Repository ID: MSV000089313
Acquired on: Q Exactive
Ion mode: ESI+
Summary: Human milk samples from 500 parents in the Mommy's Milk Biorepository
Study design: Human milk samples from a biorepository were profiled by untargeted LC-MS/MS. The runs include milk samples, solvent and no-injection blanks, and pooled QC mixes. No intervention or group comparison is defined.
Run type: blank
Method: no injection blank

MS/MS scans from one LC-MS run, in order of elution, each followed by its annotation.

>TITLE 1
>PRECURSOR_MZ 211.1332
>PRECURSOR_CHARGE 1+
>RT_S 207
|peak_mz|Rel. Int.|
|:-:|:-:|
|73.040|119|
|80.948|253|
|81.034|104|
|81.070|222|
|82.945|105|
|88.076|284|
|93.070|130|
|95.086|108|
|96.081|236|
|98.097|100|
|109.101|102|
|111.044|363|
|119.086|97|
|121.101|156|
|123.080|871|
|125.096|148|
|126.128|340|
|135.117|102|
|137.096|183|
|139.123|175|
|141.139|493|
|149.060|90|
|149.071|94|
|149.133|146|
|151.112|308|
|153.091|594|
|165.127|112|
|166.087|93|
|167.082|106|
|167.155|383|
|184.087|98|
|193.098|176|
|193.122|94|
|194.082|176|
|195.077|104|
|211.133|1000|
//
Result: Ion formula C12H19O3+; adduct and structure open. Estimated probability 1.00.
Ranked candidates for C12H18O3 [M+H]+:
  Jasmonic acid, CCC=CCC1C(=O)CCC1CC(=O)O 8%
  none of these 92%

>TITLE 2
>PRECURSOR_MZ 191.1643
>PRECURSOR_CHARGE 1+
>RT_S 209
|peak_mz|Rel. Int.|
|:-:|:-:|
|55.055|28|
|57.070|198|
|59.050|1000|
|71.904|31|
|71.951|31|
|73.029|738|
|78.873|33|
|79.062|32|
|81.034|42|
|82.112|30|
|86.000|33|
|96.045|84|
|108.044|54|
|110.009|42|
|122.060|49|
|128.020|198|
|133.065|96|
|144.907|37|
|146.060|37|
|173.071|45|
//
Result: Fragments: 73.029 C3H5O2+, 59.050 C3H7O+, 57.070 C4H9+. Ion C10H23O3+, likely [M+H]+ of C10H22O3; structure open. Likely class: Organooxygen compounds. Estimated probability 0.95.
Ranked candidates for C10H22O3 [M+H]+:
  1-(1-butoxypropan-2-yloxy)propan-2-ol, CCCCOCC(C)OCC(C)O 22%
  2-(2-butoxypropoxy)propan-1-ol, CCCCOC(C)COC(C)CO 6%
  3-(3-butoxypropoxy)propan-1-ol, CCCCOCCCOCCCO (in silico) 4%
  none of these 68%

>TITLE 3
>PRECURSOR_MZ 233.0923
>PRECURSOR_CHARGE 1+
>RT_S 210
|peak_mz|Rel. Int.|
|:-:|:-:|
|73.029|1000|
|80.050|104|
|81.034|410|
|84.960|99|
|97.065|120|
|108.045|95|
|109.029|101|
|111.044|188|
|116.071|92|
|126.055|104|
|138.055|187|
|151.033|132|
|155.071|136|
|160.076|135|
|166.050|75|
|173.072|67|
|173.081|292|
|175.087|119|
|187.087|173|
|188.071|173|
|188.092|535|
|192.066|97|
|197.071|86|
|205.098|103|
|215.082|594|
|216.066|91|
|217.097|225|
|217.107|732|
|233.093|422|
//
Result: Ion formula C12H13N2O3+; adduct and structure open. Estimated probability 0.94.

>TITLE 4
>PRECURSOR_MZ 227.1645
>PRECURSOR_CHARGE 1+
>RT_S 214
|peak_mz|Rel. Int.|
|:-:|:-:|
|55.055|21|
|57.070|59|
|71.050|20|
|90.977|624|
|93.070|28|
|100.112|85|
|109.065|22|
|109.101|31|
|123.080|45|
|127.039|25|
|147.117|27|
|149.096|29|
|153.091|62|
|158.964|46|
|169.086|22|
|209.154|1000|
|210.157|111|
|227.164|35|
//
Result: Ion C13H23O3+, likely [M+H]+ of C13H22O3; structure open. Estimated probability 0.92.

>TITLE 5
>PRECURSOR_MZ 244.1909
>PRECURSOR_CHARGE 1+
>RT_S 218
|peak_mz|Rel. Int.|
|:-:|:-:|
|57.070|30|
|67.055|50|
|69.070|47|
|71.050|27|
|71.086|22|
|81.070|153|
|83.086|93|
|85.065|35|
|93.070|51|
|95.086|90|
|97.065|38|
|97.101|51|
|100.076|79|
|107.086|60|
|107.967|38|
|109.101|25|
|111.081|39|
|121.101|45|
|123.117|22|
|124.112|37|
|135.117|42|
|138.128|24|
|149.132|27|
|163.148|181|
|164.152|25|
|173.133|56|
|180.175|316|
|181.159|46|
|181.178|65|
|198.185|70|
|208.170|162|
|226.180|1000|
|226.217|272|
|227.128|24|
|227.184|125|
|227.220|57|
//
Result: Ion C13H26NO3+, likely [M+H]+ of C13H25NO3; structure open. Estimated probability 0.96.
Ranked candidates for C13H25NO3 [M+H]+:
  13-amino-13-oxotridecanoic acid, NC(=O)CCCCCCCCCCCC(=O)O (in silico) 21%
  none of these 79%

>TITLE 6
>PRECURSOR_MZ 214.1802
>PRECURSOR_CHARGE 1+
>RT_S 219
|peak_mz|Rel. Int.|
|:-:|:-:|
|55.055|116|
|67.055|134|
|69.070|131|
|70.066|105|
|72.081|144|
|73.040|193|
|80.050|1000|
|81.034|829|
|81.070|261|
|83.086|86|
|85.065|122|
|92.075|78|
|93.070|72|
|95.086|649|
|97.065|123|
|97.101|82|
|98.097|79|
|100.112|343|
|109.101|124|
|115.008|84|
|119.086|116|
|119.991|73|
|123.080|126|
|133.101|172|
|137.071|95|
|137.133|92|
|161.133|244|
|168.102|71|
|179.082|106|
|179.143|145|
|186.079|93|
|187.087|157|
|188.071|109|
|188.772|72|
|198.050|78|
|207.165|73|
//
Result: Ion formula C12H24NO2+; adduct and structure open. Estimated probability 1.00.

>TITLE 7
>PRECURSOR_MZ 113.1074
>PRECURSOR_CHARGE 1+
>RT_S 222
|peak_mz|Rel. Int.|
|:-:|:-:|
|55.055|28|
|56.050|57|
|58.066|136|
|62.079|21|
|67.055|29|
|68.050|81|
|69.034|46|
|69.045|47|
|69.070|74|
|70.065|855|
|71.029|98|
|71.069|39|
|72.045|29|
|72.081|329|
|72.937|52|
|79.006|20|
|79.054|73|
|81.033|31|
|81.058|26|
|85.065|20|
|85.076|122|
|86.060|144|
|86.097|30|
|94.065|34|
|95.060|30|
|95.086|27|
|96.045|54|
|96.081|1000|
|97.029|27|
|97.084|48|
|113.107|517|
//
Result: Ion formula C6H13N2+; adduct and structure open. Estimated probability 1.00.

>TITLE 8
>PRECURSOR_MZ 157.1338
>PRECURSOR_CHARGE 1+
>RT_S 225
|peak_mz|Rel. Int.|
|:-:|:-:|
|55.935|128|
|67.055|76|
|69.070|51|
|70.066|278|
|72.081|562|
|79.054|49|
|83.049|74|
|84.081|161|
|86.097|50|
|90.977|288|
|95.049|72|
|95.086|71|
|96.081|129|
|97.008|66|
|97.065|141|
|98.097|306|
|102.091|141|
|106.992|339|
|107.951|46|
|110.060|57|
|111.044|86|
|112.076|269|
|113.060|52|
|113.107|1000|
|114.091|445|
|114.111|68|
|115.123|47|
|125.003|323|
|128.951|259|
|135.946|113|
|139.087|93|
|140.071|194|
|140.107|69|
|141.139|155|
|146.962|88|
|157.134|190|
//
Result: Peaks explained: 114.091 C6H12NO+, 113.107 C6H13N2+, 112.076 C6H10NO+, 98.097 C6H12N+, 72.081 C4H10N+, 70.066 C4H8N+. Ion formula C8H17N2O+; adduct and structure open. Estimated probability 0.99.

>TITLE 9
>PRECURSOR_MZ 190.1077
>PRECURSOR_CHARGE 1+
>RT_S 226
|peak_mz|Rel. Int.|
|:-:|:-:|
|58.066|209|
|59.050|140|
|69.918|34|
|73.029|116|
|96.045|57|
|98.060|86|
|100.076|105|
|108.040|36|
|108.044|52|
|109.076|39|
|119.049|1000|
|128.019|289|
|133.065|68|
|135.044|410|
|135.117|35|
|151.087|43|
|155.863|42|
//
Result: Ion formula C8H16NO4+; adduct and structure open. Estimated probability 0.96.

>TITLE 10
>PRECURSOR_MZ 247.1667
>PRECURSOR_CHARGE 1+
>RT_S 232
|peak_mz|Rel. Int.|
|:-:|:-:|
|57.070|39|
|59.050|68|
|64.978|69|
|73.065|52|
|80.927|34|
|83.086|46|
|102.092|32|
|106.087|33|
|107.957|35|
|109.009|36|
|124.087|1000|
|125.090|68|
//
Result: Ion formula C12H19N6+; adduct and structure open. Estimated probability 0.92.

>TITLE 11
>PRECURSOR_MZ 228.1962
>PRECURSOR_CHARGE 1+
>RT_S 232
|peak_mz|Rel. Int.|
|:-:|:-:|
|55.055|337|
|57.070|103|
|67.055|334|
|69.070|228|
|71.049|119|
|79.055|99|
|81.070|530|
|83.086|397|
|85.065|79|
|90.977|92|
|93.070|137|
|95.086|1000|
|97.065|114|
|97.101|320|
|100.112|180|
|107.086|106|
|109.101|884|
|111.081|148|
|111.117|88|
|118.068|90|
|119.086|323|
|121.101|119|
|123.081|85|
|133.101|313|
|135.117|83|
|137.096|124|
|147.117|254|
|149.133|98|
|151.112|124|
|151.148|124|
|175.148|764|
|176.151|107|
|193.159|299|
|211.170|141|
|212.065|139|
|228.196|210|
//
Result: Ion formula C13H26NO2+; adduct and structure open. Likely class: Fatty Acyls. Estimated probability 1.00.

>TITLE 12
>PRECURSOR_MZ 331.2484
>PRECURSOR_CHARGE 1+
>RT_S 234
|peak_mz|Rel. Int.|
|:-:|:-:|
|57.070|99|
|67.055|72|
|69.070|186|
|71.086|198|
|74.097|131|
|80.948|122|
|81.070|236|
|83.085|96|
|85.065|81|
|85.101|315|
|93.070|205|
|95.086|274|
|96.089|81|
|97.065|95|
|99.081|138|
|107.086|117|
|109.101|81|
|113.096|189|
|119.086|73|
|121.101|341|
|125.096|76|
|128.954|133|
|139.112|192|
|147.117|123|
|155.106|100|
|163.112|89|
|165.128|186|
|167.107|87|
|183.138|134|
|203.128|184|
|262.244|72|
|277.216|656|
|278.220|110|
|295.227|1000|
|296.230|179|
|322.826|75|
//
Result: Fragments: 295.227 C18H31O3+, 277.216 C18H29O2+. Ion C18H35O5+, likely [M+H]+ of C18H34O5; structure open. Estimated probability 0.96.

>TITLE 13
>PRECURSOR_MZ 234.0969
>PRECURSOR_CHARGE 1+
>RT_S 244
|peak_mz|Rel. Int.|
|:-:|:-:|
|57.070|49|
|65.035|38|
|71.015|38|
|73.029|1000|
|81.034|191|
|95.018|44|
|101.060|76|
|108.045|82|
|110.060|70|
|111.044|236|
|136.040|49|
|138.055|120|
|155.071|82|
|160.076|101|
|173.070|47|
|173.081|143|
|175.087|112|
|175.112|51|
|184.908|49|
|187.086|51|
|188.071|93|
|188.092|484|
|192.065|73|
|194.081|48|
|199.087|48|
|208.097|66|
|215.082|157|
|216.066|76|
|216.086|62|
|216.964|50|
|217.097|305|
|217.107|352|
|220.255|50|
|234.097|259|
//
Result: Ion formula C9H16NO6+; adduct and structure open. Estimated probability 0.97.
Ranked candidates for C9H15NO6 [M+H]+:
  2-[bis(2-formyloxyethyl)amino]ethyl formate, O=COCCN(CCOC=O)CCOC=O 16%
  2-[(1-carboxy-2-methylpropyl)amino]butanedioic acid, CC(C)C(NC(CC(=O)O)C(=O)O)C(=O)O 4%
  2-[[(1S)-1-carboxyethyl]amino]hexanedioic acid, CC(NC(CCCC(=O)O)C(=O)O)C(=O)O 3%
  none of these 77%

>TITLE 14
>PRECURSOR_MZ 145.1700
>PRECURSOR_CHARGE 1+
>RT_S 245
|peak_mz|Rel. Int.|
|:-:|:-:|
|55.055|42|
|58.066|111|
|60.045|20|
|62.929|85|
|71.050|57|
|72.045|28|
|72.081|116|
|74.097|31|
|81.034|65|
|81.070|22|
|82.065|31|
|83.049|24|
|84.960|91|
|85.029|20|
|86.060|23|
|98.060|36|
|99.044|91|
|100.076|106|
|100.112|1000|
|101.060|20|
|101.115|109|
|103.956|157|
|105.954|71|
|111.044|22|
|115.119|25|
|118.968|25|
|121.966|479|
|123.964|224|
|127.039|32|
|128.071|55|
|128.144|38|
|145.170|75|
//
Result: Ion C8H21N2+, likely [M+H]+ of C8H20N2; structure open. Likely class: Organonitrogen compounds. Estimated probability 0.93.

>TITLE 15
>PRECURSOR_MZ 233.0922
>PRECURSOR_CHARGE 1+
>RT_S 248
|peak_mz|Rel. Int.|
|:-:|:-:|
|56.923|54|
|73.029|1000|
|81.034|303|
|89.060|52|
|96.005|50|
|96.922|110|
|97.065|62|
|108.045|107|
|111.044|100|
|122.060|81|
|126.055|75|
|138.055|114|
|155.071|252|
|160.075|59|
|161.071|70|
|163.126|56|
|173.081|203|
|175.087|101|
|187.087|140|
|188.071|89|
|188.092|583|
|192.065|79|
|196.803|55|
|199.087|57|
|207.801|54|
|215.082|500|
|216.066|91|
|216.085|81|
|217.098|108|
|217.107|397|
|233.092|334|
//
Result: Ion formula C12H13N2O3+; adduct and structure open. Estimated probability 0.94.

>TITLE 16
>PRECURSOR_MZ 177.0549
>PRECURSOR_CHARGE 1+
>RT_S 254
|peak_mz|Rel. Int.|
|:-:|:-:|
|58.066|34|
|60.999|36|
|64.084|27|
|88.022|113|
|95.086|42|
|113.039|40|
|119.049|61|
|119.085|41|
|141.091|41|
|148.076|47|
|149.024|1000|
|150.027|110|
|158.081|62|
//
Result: Ion formula C10H9O3+; adduct and structure open. Possibly formed in the source. Estimated probability 0.94.

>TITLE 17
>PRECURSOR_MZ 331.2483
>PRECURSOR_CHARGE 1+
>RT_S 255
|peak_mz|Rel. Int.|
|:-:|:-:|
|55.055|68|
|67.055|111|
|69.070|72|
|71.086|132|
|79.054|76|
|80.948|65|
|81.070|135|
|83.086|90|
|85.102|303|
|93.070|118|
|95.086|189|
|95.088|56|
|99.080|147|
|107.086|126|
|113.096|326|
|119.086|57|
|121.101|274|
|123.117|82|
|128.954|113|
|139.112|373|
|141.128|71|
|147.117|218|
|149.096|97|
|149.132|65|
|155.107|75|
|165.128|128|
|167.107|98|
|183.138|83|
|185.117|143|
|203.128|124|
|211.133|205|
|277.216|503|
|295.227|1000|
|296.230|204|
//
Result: Peaks explained: 295.227 C18H31O3+, 277.216 C18H29O2+, 139.112 C9H15O+, 121.101 C9H13+, 113.096 C7H13O+, 85.102 C6H13+. Ion C18H35O5+, likely [M+H]+ of C18H34O5; structure open. Estimated probability 0.96.

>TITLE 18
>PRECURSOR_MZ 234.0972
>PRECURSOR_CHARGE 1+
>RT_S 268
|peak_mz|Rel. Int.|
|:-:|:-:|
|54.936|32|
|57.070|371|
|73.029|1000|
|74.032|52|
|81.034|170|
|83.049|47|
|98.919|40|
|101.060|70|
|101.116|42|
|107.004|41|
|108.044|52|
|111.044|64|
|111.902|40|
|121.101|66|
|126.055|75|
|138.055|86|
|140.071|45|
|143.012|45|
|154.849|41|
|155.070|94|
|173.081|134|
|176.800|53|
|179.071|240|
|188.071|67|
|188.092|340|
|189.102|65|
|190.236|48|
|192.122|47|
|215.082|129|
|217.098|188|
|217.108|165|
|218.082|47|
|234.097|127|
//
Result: Fragments: 188.092 C8H14NO4+, 81.034 C5H5O+, 73.029 C3H5O2+, 57.070 C4H9+. Ion formula C9H16NO6+; adduct and structure open. Estimated probability 0.97.
Ranked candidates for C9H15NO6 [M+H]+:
  2-[bis(2-formyloxyethyl)amino]ethyl formate, O=COCCN(CCOC=O)CCOC=O 16%
  2-[(1-carboxy-2-methylpropyl)amino]butanedioic acid, CC(C)C(NC(CC(=O)O)C(=O)O)C(=O)O 4%
  2-[[(1S)-1-carboxyethyl]amino]hexanedioic acid, CC(NC(CCCC(=O)O)C(=O)O)C(=O)O 3%
  none of these 77%
